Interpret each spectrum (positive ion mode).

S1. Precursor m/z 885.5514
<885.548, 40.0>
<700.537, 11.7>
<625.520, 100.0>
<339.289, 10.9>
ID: Ion C47H82O13P+, likely [M+H]+ of C47H81O13P; structure open. Retention time: 5.4 min.
Peak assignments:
- 339.289 C21H39O3+
- 885.548 C47H82O13P+ (precursor)

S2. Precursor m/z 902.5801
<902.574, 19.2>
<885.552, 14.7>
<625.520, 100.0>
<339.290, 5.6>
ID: Ion C47H85NO13P+, likely [M+NH4]+ of C47H81O13P; structure open. Likely class: Glycerophospholipids. Retention time: 5.4 min.
Peak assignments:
- 339.290 C21H39O3+
- 885.552 C47H82O13P+ (loss of NH3)
- 902.574 C47H85NO13P+ (precursor)

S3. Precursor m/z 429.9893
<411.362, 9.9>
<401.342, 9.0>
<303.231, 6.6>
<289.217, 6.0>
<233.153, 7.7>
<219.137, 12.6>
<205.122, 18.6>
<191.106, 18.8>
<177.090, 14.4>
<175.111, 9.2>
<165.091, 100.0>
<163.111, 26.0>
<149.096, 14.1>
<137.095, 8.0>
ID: Unassigned. Retention time: 5.4 min.

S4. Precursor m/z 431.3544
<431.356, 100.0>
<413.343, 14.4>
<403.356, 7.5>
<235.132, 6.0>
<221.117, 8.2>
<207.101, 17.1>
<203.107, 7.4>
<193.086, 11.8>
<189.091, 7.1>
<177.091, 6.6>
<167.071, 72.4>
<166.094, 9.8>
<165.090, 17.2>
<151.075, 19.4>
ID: The ion is C28H47O3+. Retention time: 5.4 min.
Peak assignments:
- 151.075 C9H11O2+
- 167.071 C9H11O3+
- 177.091 C11H13O2+
- 189.091 C12H13O2+
- 193.086 C11H13O3+
- 203.107 C13H15O2+
- 207.101 C12H15O3+
- 221.117 C13H17O3+
- 235.132 C14H19O3+
- 403.356 C27H47O2+ (loss of CO)
- 413.343 C28H45O2+ (loss of H2O)
- 431.356 C28H47O3+ (precursor)

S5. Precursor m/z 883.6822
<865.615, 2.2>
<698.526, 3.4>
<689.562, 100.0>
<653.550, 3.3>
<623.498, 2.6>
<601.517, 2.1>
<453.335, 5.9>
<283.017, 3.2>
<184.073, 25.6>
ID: The ion is C56H92NaO6+. Another ion of the same compound would help confirm this. Retention time: 5.5 min.
Peak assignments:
- 184.073 C9H12O4+•
- 689.562 C48H74NaO+

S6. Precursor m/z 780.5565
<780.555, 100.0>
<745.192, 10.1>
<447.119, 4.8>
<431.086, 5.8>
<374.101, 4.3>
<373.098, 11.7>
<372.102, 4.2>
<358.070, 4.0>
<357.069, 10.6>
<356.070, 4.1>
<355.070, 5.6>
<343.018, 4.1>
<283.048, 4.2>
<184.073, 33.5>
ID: Fragments are those of a phosphatidylcholine. Mass fits PC 36:5, C44H78NO8P, as [M+H]+. Retention time: 5.5 min.
Peak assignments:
- 184.073 C5H15NO4P+
- 780.555 C44H79NO8P+ (precursor)

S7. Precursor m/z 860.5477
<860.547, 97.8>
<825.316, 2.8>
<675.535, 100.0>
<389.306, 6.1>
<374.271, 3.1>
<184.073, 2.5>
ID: Fragments are those of a phosphatidylserine. Mass fits PS 42:8, C48H78NO10P, as [M+H]+. Retention time: 5.5 min.
Peak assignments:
- 389.306 C25H41O3+
- 860.547 C48H79NO10P+ (precursor)

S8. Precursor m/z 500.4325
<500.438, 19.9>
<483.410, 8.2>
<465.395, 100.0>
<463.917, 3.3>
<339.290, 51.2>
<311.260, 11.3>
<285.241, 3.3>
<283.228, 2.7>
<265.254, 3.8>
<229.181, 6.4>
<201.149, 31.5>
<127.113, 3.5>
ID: Head-group and chain ions give diacylglycerol: DG 8:0_18:1, C29H54O5, [M+NH4]+. Retention time: 5.6 min.
Peak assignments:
- 201.149 C11H21O3+
- 229.181 C13H25O3+
- 311.260 C19H35O3+
- 339.290 C21H39O3+
- 465.395 C29H53O4+ (loss of H2O + NH3)
- 500.438 C29H58NO5+ (precursor)

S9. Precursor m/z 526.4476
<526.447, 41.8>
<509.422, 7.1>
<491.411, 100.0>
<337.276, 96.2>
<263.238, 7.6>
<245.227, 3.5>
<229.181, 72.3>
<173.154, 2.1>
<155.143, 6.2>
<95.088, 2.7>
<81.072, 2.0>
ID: Level 3: DG 10:0_18:2 | C31H56O5 | [M+NH4]+. Double-bond positions are not determined. Retention time: 5.7 min.
Peak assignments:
- 155.143 C10H19O+
- 229.181 C13H25O3+
- 263.238 C18H31O+
- 337.276 C21H37O3+
- 491.411 C31H55O4+ (loss of H2O + NH3)
- 509.422 C31H57O5+ (loss of NH3)
- 526.447 C31H60NO5+ (precursor)

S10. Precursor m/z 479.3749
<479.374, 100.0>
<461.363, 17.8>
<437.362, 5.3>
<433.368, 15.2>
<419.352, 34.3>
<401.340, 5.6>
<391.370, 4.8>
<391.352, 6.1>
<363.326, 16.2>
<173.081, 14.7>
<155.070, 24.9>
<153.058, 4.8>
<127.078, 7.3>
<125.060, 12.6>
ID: The ion is C29H51O5+. Retention time: 5.7 min.
Peak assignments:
- 125.060 C7H9O2+
- 155.070 C8H11O3+
- 173.081 C8H13O4+
- 363.326 C24H43O2+
- 419.352 C27H47O3+ (loss of C2H4O2)
- 433.368 C28H49O3+ (loss of CH2O2)
- 437.362 C27H49O4+ (loss of C2H2O)
- 461.363 C29H49O4+ (loss of H2O)
- 479.374 C29H51O5+ (precursor)

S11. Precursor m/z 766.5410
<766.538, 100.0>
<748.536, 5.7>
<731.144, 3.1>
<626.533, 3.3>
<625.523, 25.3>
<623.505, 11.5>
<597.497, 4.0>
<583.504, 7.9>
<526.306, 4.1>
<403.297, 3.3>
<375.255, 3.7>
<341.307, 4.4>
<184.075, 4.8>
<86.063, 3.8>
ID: The ion is C43H77NO8P+. Retention time: 5.7 min.
Peak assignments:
- 184.075 C5H15NO4P+
- 341.307 C21H41O3+
- 375.255 C23H35O4+
- 403.297 C22H44O4P+
- 526.306 C28H47O7P+•
- 625.523 C41H69O4+
- 626.533 C37H73NO4P+
- 766.538 C43H77NO8P+ (precursor)

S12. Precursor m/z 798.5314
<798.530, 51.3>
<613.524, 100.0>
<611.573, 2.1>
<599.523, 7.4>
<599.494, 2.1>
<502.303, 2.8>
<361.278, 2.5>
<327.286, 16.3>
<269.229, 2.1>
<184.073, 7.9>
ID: Fragments are those of a phosphatidylserine. Mass fits PS 37:4, C43H76NO10P, as [M+H]+. Retention time: 5.8 min.
Peak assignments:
- 613.524 C40H69O4+
- 798.530 C43H77NO10P+ (precursor)

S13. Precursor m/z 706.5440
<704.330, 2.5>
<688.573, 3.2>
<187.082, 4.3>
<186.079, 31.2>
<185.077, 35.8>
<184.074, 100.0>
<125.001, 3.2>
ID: Fragments are those of a phosphatidylcholine. Mass fits PC 30:0, C38H76NO8P, as [M+H]+. Retention time: 5.8 min.
Peak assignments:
- 184.074 C5H15NO4P+

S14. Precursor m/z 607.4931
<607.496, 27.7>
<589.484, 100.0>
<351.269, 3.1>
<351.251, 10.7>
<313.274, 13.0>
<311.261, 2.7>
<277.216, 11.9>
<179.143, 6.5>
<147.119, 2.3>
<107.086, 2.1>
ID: Ion C37H67O6+, likely [M+H]+ of C37H66O6; structure open. Retention time: 5.9 min.
Peak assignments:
- 179.143 C12H19O+
- 277.216 C18H29O2+
- 313.274 C19H37O3+
- 589.484 C37H65O5+ (loss of H2O)
- 607.496 C37H67O6+ (precursor)

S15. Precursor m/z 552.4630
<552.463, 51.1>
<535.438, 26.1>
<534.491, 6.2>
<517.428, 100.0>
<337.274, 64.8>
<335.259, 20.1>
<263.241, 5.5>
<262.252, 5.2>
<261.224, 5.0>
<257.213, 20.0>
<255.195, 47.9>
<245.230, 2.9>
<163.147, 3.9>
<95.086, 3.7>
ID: DG 30:3, C33H58O5, [M+NH4]+; diacylglycerol by its class-specific fragments. Retention time: 5.9 min.
Peak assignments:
- 255.195 C15H27O3+
- 257.213 C15H29O3+
- 262.252 C18H32N+
- 335.259 C21H35O3+
- 337.274 C21H37O3+
- 517.428 C33H57O4+ (loss of H2O + NH3)
- 535.438 C33H59O5+ (loss of NH3)
- 552.463 C33H62NO5+ (precursor)

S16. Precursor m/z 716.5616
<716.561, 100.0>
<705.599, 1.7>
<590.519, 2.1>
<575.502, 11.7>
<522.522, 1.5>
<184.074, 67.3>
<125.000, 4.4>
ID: [M+H]+ of PC O-32:2, C40H78NO7P (rule-based lipid annotation). Retention time: 6.0 min.
Peak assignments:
- 125.000 C2H6O4P+
- 184.074 C5H15NO4P+
- 716.561 C40H79NO7P+ (precursor)

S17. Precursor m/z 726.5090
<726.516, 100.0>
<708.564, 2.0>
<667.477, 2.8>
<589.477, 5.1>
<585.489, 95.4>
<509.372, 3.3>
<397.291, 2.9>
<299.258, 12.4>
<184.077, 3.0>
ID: Fragments are those of a phosphatidylethanolamine. Mass fits PE 35:4, C40H72NO8P, as [M+H]+. Sum composition; the individual chains are not resolved. Retention time: 6.0 min.
Peak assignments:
- 299.258 C18H35O3+
- 585.489 C38H65O4+
- 589.477 C37H66O3P+
- 726.516 C40H73NO8P+ (precursor)

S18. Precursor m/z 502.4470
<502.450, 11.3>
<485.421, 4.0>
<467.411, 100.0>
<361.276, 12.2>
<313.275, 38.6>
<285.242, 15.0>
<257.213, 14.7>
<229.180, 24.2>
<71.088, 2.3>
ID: Fragments are those of a diacylglycerol. Mass fits DG 26:0, C29H56O5, as [M+NH4]+. Retention time: 6.1 min.
Peak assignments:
- 229.180 C13H25O3+
- 257.213 C15H29O3+
- 285.242 C17H33O3+
- 313.275 C19H37O3+
- 467.411 C29H55O4+ (loss of H2O + NH3)
- 502.450 C29H60NO5+ (precursor)

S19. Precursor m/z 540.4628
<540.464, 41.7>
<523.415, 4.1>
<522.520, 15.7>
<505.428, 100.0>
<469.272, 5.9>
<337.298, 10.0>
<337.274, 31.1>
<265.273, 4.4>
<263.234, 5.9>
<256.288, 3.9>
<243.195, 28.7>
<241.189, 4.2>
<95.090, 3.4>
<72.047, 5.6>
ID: Level 3: DG 11:0_18:2 | C32H58O5 | [M+NH4]+. Chain lengths come from the fragments; sn-positions and double-bond positions are open. Retention time: 6.1 min.
Peak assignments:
- 337.274 C21H37O3+
- 505.428 C32H57O4+ (loss of H2O + NH3)
- 540.464 C32H62NO5+ (precursor)

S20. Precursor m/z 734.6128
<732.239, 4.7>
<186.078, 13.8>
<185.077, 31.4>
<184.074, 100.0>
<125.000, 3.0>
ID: ether phosphatidylcholine; PC O-33:0; C41H84NO7P; [M+H]+. Retention time: 6.1 min.
Peak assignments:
- 184.074 C5H15NO4P+

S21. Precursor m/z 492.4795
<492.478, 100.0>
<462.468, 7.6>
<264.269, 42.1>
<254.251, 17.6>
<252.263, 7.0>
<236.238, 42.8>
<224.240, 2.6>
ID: The ion is C32H62NO2+. Retention time: 6.2 min.
Peak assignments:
- 236.238 C16H30N+
- 264.269 C18H34N+
- 462.468 C31H60NO+ (loss of CH2O)
- 492.478 C32H62NO2+ (precursor)

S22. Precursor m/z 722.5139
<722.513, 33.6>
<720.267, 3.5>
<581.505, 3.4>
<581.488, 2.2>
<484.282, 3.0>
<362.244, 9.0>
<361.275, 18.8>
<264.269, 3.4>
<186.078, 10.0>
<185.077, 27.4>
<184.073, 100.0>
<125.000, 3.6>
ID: The ion is C41H73NO7P+. Likely class: Glycerophospholipids. Retention time: 6.2 min.
Peak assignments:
- 184.073 C9H12O4+•
- 361.275 C23H37O3+
- 722.513 C41H73NO7P+ (precursor)

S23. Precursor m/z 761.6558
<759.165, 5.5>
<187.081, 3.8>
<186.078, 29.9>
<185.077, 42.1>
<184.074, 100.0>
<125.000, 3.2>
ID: [M+H]+ of SM 38:0;O2, C43H89N2O6P (rule-based lipid annotation). Retention time: 6.2 min.
Peak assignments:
- 184.074 C5H15NO4P+

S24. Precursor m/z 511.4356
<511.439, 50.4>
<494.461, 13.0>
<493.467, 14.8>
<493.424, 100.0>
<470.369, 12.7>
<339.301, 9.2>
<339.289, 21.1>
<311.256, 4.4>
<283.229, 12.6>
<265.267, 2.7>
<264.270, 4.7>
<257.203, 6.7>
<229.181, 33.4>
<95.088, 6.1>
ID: Ion C31H59O5+, likely [M+H]+ of C31H58O5; structure open. Retention time: 6.3 min.
Peak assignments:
- 229.181 C13H25O3+
- 283.229 C17H31O3+
- 339.289 C21H39O3+
- 493.424 C31H57O4+ (loss of H2O)
- 511.439 C31H59O5+ (precursor)

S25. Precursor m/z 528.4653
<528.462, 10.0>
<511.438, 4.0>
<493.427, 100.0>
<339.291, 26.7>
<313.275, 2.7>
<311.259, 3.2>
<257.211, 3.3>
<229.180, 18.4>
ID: DG 10:0_18:1, C31H58O5, [M+NH4]+; diacylglycerol by its class-specific fragments. Retention time: 6.3 min.
Peak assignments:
- 229.180 C13H25O3+
- 339.291 C21H39O3+
- 493.427 C31H57O4+ (loss of H2O + NH3)
- 528.462 C31H62NO5+ (precursor)

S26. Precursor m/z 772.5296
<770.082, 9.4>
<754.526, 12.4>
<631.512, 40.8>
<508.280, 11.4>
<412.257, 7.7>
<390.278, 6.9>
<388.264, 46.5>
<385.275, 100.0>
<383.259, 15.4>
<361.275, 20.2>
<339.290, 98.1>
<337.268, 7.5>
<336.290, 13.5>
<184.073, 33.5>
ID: The ion is C45H75NO7P+. Likely class: Glycerophospholipids. Retention time: 6.3 min.
Peak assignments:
- 184.073 C5H15NO4P+
- 336.290 C21H38NO2+
- 339.290 C21H39O3+
- 361.275 C23H37O3+
- 385.275 C25H37O3+
- 390.278 C20H41NO4P+
- 631.512 C43H67O3+

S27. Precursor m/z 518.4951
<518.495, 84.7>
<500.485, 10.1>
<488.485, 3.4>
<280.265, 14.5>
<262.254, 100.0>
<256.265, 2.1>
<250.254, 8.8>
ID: The ion is C34H64NO2+. Retention time: 6.3 min.
Peak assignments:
- 250.254 C17H32N+
- 262.254 C18H32N+
- 280.265 C18H34NO+
- 500.485 C34H62NO+ (loss of H2O)
- 518.495 C34H64NO2+ (precursor)

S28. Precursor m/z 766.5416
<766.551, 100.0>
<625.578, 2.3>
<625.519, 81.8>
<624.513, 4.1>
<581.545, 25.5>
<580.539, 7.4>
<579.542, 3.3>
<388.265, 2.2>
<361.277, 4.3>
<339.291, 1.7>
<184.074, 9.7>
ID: Formula only (level 4): ion C43H77NO8P+; adduct uncertain. Retention time: 6.3 min.
Peak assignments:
- 184.074 C5H15NO4P+
- 624.513 C37H71NO4P+

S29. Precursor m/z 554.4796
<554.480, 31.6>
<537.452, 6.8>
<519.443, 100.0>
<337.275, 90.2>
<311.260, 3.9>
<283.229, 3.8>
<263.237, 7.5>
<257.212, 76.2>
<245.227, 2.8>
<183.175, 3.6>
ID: Lipid: DG 12:0_18:2 (C33H60O5, [M+NH4]+). Retention time: 6.4 min.
Peak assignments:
- 257.212 C15H29O3+
- 263.237 C18H31O+
- 337.275 C21H37O3+
- 519.443 C33H59O4+ (loss of H2O + NH3)
- 537.452 C33H61O5+ (loss of NH3)
- 554.480 C33H64NO5+ (precursor)

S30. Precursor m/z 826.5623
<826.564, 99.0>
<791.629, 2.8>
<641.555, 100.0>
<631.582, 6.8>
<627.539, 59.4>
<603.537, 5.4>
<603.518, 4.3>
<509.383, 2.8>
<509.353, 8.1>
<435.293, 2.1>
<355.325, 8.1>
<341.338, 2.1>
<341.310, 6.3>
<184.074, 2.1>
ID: Lipid: PS 39:4 (C45H80NO10P, [M+H]+). Only the total of carbons and double bonds is known. Retention time: 6.4 min.
Peak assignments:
- 603.537 C39H71O4+
- 641.555 C42H73O4+
- 826.564 C45H81NO10P+ (precursor)

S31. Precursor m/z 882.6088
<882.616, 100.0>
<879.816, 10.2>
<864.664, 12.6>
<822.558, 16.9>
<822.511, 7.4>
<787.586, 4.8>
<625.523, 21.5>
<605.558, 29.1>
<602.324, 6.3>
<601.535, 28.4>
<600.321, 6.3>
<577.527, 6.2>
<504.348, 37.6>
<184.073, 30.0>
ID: Level 3: PC 44:10 | C52H84NO8P | [M+H]+. Sum composition; the individual chains are not resolved. Retention time: 6.4 min.
Peak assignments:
- 184.073 C5H15NO4P+
- 577.527 C40H67NO+•
- 600.321 C34H49O7P+•
- 602.324 C33H49NO7P+
- 605.558 C42H71NO+•
- 822.558 C50H79O7P+•

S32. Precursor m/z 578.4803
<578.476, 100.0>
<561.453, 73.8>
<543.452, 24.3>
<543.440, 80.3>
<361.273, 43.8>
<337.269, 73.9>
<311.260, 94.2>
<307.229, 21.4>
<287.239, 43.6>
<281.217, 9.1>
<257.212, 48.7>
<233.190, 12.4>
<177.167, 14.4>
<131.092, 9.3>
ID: DG 32:4, C35H60O5, [M+NH4]+; diacylglycerol by its class-specific fragments. Retention time: 6.4 min.
Peak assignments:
- 233.190 C16H25O+
- 257.212 C15H29O3+
- 287.239 C20H31O+
- 307.229 C19H31O3+
- 311.260 C19H35O3+
- 361.273 C23H37O3+
- 543.440 C35H59O4+ (loss of H2O + NH3)
- 561.453 C35H61O5+ (loss of NH3)
- 578.476 C35H64NO5+ (precursor)

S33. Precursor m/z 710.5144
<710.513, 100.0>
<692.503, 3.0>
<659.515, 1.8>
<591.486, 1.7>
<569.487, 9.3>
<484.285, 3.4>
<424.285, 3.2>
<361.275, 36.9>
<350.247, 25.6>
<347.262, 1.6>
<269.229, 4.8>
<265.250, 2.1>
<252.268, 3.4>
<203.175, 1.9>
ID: The ion is C40H73NO7P+. Likely class: Glycerophospholipids. Retention time: 6.4 min.
Peak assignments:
- 252.268 C17H34N+
- 361.275 C23H37O3+
- 424.285 C20H43NO6P+
- 484.285 C25H43NO6P+
- 692.503 C40H71NO6P+ (loss of H2O)
- 710.513 C40H73NO7P+ (precursor)

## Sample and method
Source: Rattus norvegicus
Method: QTOF positive mode
Material: mammary gland fat pad
Study: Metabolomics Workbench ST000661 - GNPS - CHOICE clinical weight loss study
